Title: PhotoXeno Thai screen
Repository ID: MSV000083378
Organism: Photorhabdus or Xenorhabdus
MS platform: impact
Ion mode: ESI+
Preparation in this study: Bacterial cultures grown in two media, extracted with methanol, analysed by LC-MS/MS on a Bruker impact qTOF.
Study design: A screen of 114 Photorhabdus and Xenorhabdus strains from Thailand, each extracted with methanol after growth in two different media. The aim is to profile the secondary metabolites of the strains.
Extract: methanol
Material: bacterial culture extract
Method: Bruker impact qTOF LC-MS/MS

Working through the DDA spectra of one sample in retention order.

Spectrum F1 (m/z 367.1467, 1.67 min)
  188.070(100.0) C11H10NO2+
  146.059(83.3) C9H8NO+
  144.080(51.9)
  229.097(49.2) C13H13N2O2+
  130.064(41.7) C9H8N+
  156.080(33.6) C11H10N+
  132.080(32.9) C9H10N+
  332.114(29.2) C17H18NO6+
  118.064(21.4) C8H8N+
  218.065(18.2) C8H12NO6+
  349.140(16.4)
  276.124(15.8) C15H18NO4+
  168.080(15.7) C12H10N+
  183.091(15.3) C12H11N2+
  170.059(14.5) C11H8NO+
  303.134(13.8) C16H19N2O4+
  204.061(13.1)
  172.060(12.6) C7H10NO4+
  189.074(12.6)
  258.112(12.6) C15H16NO3+
  202.085(11.2) C12H12NO2+
  331.130(8.3)
  147.063(8.3)
  175.035(7.6)
  184.076(7.5) C12H10NO+
  230.101(7.0)
  230.084(6.4)
  160.075(5.3) C10H10NO+
Annotation: [M+H]+ of C17H22N2O7. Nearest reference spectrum 1-beta-D-Glucopyranosyl-L-tryptophan, OC1C(O)C(O)C(CO)OC1n1cc(CC(N)C(=O)O)c2ccccc21; the fit is partial, so an isomer is as likely.

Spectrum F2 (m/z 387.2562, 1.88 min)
  147.112(100.0) C6H15N2O2+
  387.260(66.0) C18H35N4O5+ (precursor)
  246.181(59.9)
  130.086(58.9) C6H12NO2+
  114.090(58.8) C6H12NO+
  129.101(54.3) C6H13N2O+
  230.138(20.3) C11H20NO4+
  142.085(15.6) C7H12NO2+
  355.187(8.5)
  307.165(7.9)
  228.170(6.7) C11H22N3O2+
  148.115(6.6)
  247.185(6.0)
  241.154(4.6) C12H21N2O3+
  131.088(4.4)
  115.093(3.8)
  229.153(3.8)
  116.069(3.6)
  212.128(3.3)
  101.106(2.9)
  373.196(2.7)
  164.107(2.7)
  248.149(2.2)
Annotation: Ion C18H35N4O5+, likely [M+H]+ of C18H34N4O5; structure open. Class: Polypeptides. Confidence 1.00.
Chance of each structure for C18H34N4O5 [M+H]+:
CC(=O)NC(C(=O)NC(C(=O)NC(CCCCN)C(=O)O)C(C)C)C(C)C (in silico): 0.15
other: 0.85

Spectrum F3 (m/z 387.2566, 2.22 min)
  147.112(100.0) C6H15N2O2+
  130.086(61.7) C6H12NO2+
  387.260(60.2) C18H35N4O5+ (precursor)
  114.090(53.3) C6H12NO+
  246.181(53.2)
  129.102(47.9) C6H13N2O+
  142.085(13.5) C7H12NO2+
  230.138(8.8) C11H20NO4+
  148.115(6.5)
  247.184(6.2)
  228.171(5.9)
  241.155(5.2)
  131.089(4.6)
  101.106(3.2)
  307.165(3.1)
  115.094(3.0)
  355.186(2.9)
  229.155(2.2)
Annotation: Ion C18H35N4O5+, likely [M+H]+ of C18H34N4O5; structure open. Confidence 1.00.
Chance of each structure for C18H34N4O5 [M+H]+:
CC(=O)NC(C(=O)NC(C(=O)NC(CCCCN)C(=O)O)C(C)C)C(C)C (in silico): 0.15
other: 0.85

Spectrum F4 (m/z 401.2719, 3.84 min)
  147.112(100.0) C6H15N2O2+
  128.106(72.3) C7H14NO+
  401.276(59.8) C19H37N4O5+ (precursor)
  246.182(54.3)
  130.086(49.7) C6H12NO2+
  129.101(45.6) C6H13N2O+
  156.102(12.8) C8H14NO2+
  247.184(7.2)
  158.096(6.3) C11H12N+
  148.116(6.0)
  255.171(4.8)
  228.171(4.7)
  241.065(4.5)
  231.114(3.6)
  311.142(3.3)
  101.106(3.2)
  214.086(3.2)
  201.101(3.0)
  131.974(2.9)
  243.080(2.9)
  155.063(2.6)
  199.053(2.6)
  140.106(2.5)
  182.026(2.4)
  229.156(2.3)
  110.095(2.3)
  184.041(2.3)
  159.092(2.2)
Annotation: Ion C19H37N4O5+, likely [M+H]+ of C19H36N4O5; structure open. Confidence 0.98.
Chance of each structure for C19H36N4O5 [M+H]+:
CCC(C)C(NC(C)=O)C(=O)NC(C(=O)NC(CCCCN)C(=O)O)C(C)C (in silico): 0.06
CC(=O)NC(CC(C)C)C(=O)NC(C(=O)NC(CCCCN)C(=O)O)C(C)C (in silico): 0.05
other: 0.89

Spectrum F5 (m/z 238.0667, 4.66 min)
  137.023(100.0) C7H5O3+
  109.027(11.8) C6H5O2+
  192.065(10.7) C10H10NO3+
  138.026(7.7)
  107.012(5.3)
  136.039(3.1)
  164.071(2.9)
Annotation: Ion C11H12NO5+, likely [M+H]+ of C11H11NO5; structure open. Confidence 0.98.
Chance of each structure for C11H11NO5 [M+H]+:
CC1OC(c2cccc(O)c2O)=NC1C(=O)O: 0.19
other: 0.81
